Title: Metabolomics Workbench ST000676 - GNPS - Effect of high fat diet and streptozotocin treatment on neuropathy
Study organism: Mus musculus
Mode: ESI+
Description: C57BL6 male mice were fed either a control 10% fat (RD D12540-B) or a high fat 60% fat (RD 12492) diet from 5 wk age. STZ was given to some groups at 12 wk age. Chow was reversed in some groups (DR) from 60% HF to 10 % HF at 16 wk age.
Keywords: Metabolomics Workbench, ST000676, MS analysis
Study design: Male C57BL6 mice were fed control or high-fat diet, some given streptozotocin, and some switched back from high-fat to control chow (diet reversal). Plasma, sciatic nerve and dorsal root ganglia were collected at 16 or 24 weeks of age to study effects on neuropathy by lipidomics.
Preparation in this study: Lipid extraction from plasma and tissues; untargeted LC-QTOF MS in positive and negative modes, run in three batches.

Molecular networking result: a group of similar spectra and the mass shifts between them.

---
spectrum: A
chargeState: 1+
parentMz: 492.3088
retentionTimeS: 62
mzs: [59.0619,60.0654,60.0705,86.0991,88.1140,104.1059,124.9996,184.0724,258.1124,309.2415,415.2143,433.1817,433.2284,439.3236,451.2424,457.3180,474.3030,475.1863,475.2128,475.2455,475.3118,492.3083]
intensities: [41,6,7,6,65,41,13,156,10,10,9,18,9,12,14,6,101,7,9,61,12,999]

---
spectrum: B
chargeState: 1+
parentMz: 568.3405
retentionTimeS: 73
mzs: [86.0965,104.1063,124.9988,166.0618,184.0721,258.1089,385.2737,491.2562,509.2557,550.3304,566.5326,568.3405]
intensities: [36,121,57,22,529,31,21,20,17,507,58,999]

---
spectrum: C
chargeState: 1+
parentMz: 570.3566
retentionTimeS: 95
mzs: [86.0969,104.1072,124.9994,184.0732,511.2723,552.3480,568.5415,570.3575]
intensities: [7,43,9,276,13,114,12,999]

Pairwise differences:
C vs B: delta m/z 2.0162, +H2
C vs A: delta m/z 78.0479, +C6H6

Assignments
C: [M+H]+ of LPC 22:5, C30H52NO7P (rule-based lipid annotation).
B: Assigned ions: 550.3304 C30H49NO6P+, 258.1089 C8H21NO6P+, 184.0721 C5H15NO4P+, 124.9988 C2H6O4P+, 104.1063 C5H14NO+, 86.0965 C5H12N+. Level 3: LPC 22:6 | C30H50NO7P | [M+H]+.
A: [M+H]+ of LPC 16:2, C24H46NO7P (rule-based lipid annotation).
